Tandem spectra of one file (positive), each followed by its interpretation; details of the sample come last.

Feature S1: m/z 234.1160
strong (>30%): 150.059 [C5H12NO2S+ (loss of C5H8O)] 133.032 [C5H9O2S+] 104.053 [C4H10NS+]
medium (5-30%): 186.113 [C9H16NO3+ (loss of CH4S)] 140.107 [C8H14NO+ (loss of C2H6O2S)] 101.060 [C5H9O2+] 99.081 [C6H11O+] 97.065 [C6H9O+] 95.086 [C7H11+] 85.066 [C5H9O+] 57.071 [C4H9+] 56.050 [C3H6N+]
weak (<5%): 217.108 188.110 [C9H18NOS+ (loss of CH2O2)] 133.102 123.081 105.070 102.056 81.071 61.012 [C2H5S+]
Identity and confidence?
Likely formula C10H19NO3S ([M+H]+, ion C10H20NO3S+). Likely class: Carboxylic acids and derivatives. Retention time: 11.8 min.

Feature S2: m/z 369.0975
strong (>30%): 351.088 [C20H15O6+ (loss of H2O)] 326.079 [C18H14O6+•] 323.092 [C19H15O5+ (loss of CH2O2)]
medium (5-30%): 369.099 [C20H17O7+ (precursor)] 351.233 350.234 333.210 332.223 325.108 [C19H17O5+ (loss of CO2)] 315.198 308.069 [C18H12O5+•] 307.098 [C19H15O4+ (loss of CH2O3)] 297.184 265.086 [C17H13O3+] 205.050 [C11H9O4+] 179.107 175.039 [C10H7O3+] 157.101 [C12H13+] 151.112 149.096 137.096 135.081 [C9H11O+] 133.101 127.076 125.097 123.081 [C8H11O+] 121.102 119.086 [C9H11+] 109.102 109.065 [C7H9O+] 107.086 [C8H11+] 97.065 [C6H9O+] 95.086 95.050 [C6H7O+] 93.071 [C7H9+] 81.071 [C6H9+]
Annotation?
The ion is C20H17O7+. Retention time: 12.0 min.

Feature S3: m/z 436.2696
strong (>30%): 124.040 [C6H6NO2+]
medium (5-30%): 173.118 [C9H17O3+] 155.107 [C9H15O2+] 109.102 [C8H13+] 95.086 [C7H11+] 81.071 [C6H9+] 67.055 [C5H7+]
weak (<5%): 436.272 [C24H38NO6+ (precursor)] 125.096 121.101 119.086 99.081 86.097
What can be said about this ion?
Ion formula probably C24H38NO6+. Another ion of the same compound would help confirm this. Retention time: 11.7 min.

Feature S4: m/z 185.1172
strong (>30%): 167.107 [C10H15O2+ (loss of H2O)] 149.096 [C10H13O+ (loss of 2 H2O)] 139.112 [C9H15O+ (loss of CH2O2)] 121.102 [C9H13+ (loss of CH2O2 + H2O)] 107.086 93.071 [C7H9+ (loss of C3H8O3)] 81.071 [C6H9+] 69.071 [C5H9+]
medium (5-30%): 185.118 [C10H17O3+ (precursor)] 149.133 139.076 [C8H11O2+ (loss of C2H6O)] 131.086 125.096 [C8H13O+ (loss of C2H4O2)] 125.060 [C7H9O2+ (loss of C3H8O)] 123.117 123.081 [C8H11O+ (loss of C2H6O2)] 117.980 113.060 [C6H9O2+ (loss of C4H8O)] 111.117 [C8H15+ (loss of C2H2O3)] 111.081 [C7H11O+ (loss of C3H6O2)] 111.044 [C6H7O2+ (loss of C4H10O)] 109.102 109.065 [C7H9O+ (loss of C3H8O2)] 99.081 [C6H11O+ (loss of C4H6O2)] 97.102 [C7H13+ (loss of C3H4O3)] 97.065 [C6H9O+ (loss of C4H8O2)] 95.086 [C7H11+ (loss of C3H6O3)] 85.065 [C5H9O+] 83.086 [C6H11+] 83.050 [C5H7O+] 79.055 [C6H7+] 71.086 [C5H11+] 71.050 [C4H7O+] 67.055 [C5H7+] 57.034 [C3H5O+] 55.055 [C4H7+]
What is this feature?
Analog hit: Allyl hexanoate | C=CCOC(=O)CCCCC | [M+H]+ | delta +27.9949 | +CO. Formula C10H16O3, [M+H]+. The scaffold is a hypothesis. Retention time: 12.0 min.

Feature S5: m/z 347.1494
strong (>30%): 301.145 [C18H21O4+ (loss of CH2O2)] 273.149 [C17H21O3+ (loss of C2H2O3)] 273.113 [C16H17O4+ (loss of C3H6O2)] 253.086 [C16H13O3+ (loss of C3H10O3)] 245.118 [C15H17O3+]
medium (5-30%): 319.156 [C18H23O5+ (loss of CO)] 293.249 293.212 291.124 [C16H19O5+ (loss of C3H4O)] 283.134 [C18H19O3+ (loss of CH2O2 + H2O)] 275.201 271.097 [C16H15O4+ (loss of C3H8O2)] 255.138 [C17H19O2+ (loss of C2H4O4)] 229.123 [C15H17O2+] 227.143 [C16H19O+] 227.108 [C15H15O2+] 201.091 [C13H13O2+] 199.112 [C14H15O+] 185.133 [C14H17+] 157.101 [C12H13+] 153.091 [C9H13O2+] 147.117 [C11H15+] 137.133 [C10H17+] 135.117 [C10H15+] 133.101 [C10H13+] 125.096 [C8H13O+] 123.117 [C9H15+] 123.081 [C8H11O+] 121.102 [C9H13+] 119.086 [C9H11+] 109.102 [C8H13+] 107.086 [C8H11+] 97.065 [C6H9O+] 95.086 [C7H11+] 93.071 [C7H9+] 81.071 [C6H9+]
Annotation?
The ion is C19H23O6+. Retention time: 12.2 min.

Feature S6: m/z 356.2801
strong (>30%): 320.259 [C20H34NO2+ (loss of 2 H2O)] 286.011 216.160 [C11H22NO3+] 198.149 [C11H20NO2+] 91.058 73.048 62.061 [C2H8NO+]
medium (5-30%): 338.270 [C20H36NO3+ (loss of H2O)] 287.008 285.011 238.180 [C14H24NO2+] 226.181 [C13H24NO2+] 214.145 [C11H20NO3+] 210.059 199.133 [C11H19O3+] 196.134 [C11H18NO2+] 158.118 [C8H16NO2+] 149.133 [C11H17+] 147.117 [C11H15+] 137.096 [C9H13O+] 135.117 [C10H15+] 133.102 [C10H13+] 123.117 [C9H15+] 121.102 [C9H13+] 119.086 [C9H11+] 111.081 [C7H11O+] 109.102 [C8H13+] 109.065 [C7H9O+] 107.086 [C8H11+] 95.086 [C7H11+] 95.050 [C6H7O+] 93.071 [C7H9+] 92.057 86.097 [C5H12N+] 81.071 [C6H9+] 74.047
Annotation?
The ion is C20H38NO4+. Retention time: 11.7 min.

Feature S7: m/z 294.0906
strong (>30%): 294.091 [C13H16N3O3S+ (precursor)] 191.064 [C10H11N2S+] 162.022 [C5H8NO3S+] 133.076 [C8H9N2+] 116.017 [C4H6NOS+]
medium (5-30%): 248.141 189.033 [C6H9N2O3S+] 179.082 [C9H11N2O2+] 144.012 [C5H6NO2S+] 106.066 [C7H8N+] 95.086 [C7H11+]
weak (<5%): 260.104 130.065 81.071
Which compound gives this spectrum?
Formula only (level 4): C13H15N3O3S, [M+H]+. Retention time: 11.6 min.

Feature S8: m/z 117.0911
strong (>30%): 89.060 [C4H9O2+ (loss of C2H4)] 75.045 [C3H7O2+ (loss of C3H6)] 71.050 [C4H7O+ (loss of C2H6O)]
medium (5-30%): 117.091 [C6H13O2+ (precursor)] 99.045 91.055 87.045 [C4H7O2+ (loss of C2H6)] 81.071 [C6H9+ (loss of 2 H2O)] 72.082 71.086 [C5H11+ (loss of CH2O2)] 69.071 [C5H9+ (loss of CH4O2)] 59.050 [C3H7O+ (loss of C3H6O)] 57.071 [C4H9+ (loss of C2H4O2)] 57.034 [C3H5O+ (loss of C3H8O)] 55.055 [C4H7+ (loss of C2H6O2)]
weak (<5%): 115.055 99.081 [C6H11O+ (loss of H2O)] 73.066 61.029 [C2H5O2+ (loss of C4H8)]
What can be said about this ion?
Likely formula C6H12O2 ([M+H]+, ion C6H13O2+). Retention time: 11.6 min.
Candidates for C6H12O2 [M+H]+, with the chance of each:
- hexanoate, CCCCCC(=O)O: 0.13
- 2-Methylvaleric Acid, CCCC(C)C(=O)O: 0.11
- 4-Methylvaleric acid, CC(C)CCC(=O)O: 0.05
- 2-ethylbutyric acid, CCC(CC)C(=O)O: 0.04
- not listed: 0.67

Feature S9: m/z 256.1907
strong (>30%): 238.180 [C14H24NO2+ (loss of H2O)] 62.061 [C2H8NO+]
medium (5-30%): 239.164 [C14H23O3+ (loss of NH3)] 221.118 181.086 179.107 [C11H15O2+ (loss of C3H11NO)] 175.149 [C13H19+ (loss of CH7NO3)] 159.117 [C12H15+ (loss of C2H11NO3)] 149.133 [C11H17+] 137.096 [C9H13O+] 135.117 [C10H15+] 133.102 [C10H13+] 123.081 [C8H11O+] 121.102 [C9H13+] 119.086 [C9H11+] 109.102 [C8H13+] 107.086 [C8H11+] 97.065 [C6H9O+] 95.086 [C7H11+] 93.070 [C7H9+] 85.065 [C5H9O+] 83.086 [C6H11+] 81.071 [C6H9+] 79.055 [C6H7+] 69.071 [C5H9+] 67.055 [C5H7+]
weak (<5%): 256.193 [C14H26NO3+ (precursor)] 221.153 220.141 147.117 139.075 131.086 [C10H11+] 113.060 111.081 [C7H11O+] 105.070 [C8H9+] 91.055
Annotation?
The ion is C14H26NO3+. Retention time: 11.7 min.

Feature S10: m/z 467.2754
strong (>30%): 467.276 [C24H39N2O7+ (precursor)] 139.050 [C6H7N2O2+]
medium (5-30%): 449.337 449.266 [C24H37N2O6+ (loss of H2O)] 423.286 [C23H39N2O5+ (loss of CO2)] 253.155 [C13H21N2O3+] 211.133 207.150 [C12H19N2O+] 193.123 [C12H17O2+] 125.097 [C8H13O+] 121.040 [C6H5N2O+] 109.102 [C8H13+] 99.081 [C6H11O+] 95.086 [C7H11+] 84.081 [C5H10N+] 83.086 [C6H11+] 81.071 [C6H9+]
weak (<5%): 403.333 293.212 [C18H29O3+] 189.113 [C9H17O4+] 175.112 [C12H15O+] 157.122 147.117 139.112 133.102 121.102 [C9H13+] 111.081 109.065 107.086 [C8H11+] 98.985 97.102 [C7H13+] 95.050 93.070 [C7H9+] 81.034 70.066 67.055
What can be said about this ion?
The ion is best explained as C24H39N2O7+. Retention time: 11.5 min.

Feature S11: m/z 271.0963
strong (>30%): 211.076 [C14H11O2+ (loss of C2H4O2)]
medium (5-30%): 271.097 [C16H15O4+ (precursor)] 253.086 [C16H13O3+ (loss of H2O)]
weak (<5%): 212.079 121.102 95.086
Annotation?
Ion formula probably C16H15O4+. Retention time: 12.1 min.

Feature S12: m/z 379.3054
strong (>30%): 307.264 [C20H35O2+ (loss of H8O4)] 237.222 219.211 163.148 [C12H19+] 149.133 [C11H17+] 137.133 [C10H17+] 127.076 [C7H11O2+] 123.117 [C9H15+] 109.102 [C8H13+] 95.086 [C7H11+] 95.050 [C6H7O+] 83.086 [C6H11+] 81.071 [C6H9+] 69.071 [C5H9+]
medium (5-30%): 289.253 [C20H33O+ (loss of H10O5)] 193.196 [C14H25+] 177.164 [C13H21+] 161.133 [C12H17+] 147.117 [C11H15+] 141.091 [C8H13O2+] 135.117 [C10H15+] 133.101 [C10H13+] 121.102 [C9H13+] 119.086 [C9H11+] 111.117 [C8H15+] 111.081 [C7H11O+] 109.065 [C7H9O+] 107.086 [C8H11+] 101.060 [C5H9O2+] 99.045 [C5H7O2+] 97.102 [C7H13+] 93.071 [C7H9+] 85.065 [C5H9O+] 71.050 [C4H7O+] 67.055 [C5H7+] 57.071 [C4H9+]
What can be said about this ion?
The ion is C20H43O6+. Another ion of the same compound would help confirm this. Retention time: 11.7 min.

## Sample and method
Species: Mus musculus
Instrument: Q-Exactive
Study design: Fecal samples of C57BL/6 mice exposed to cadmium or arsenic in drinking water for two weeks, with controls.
Method: nanoLC Q-Exactive positive DDA
Medium: drinking water
Time: 2 weeks exposure
Material: feces
Strain: C57BL/6
Dataset: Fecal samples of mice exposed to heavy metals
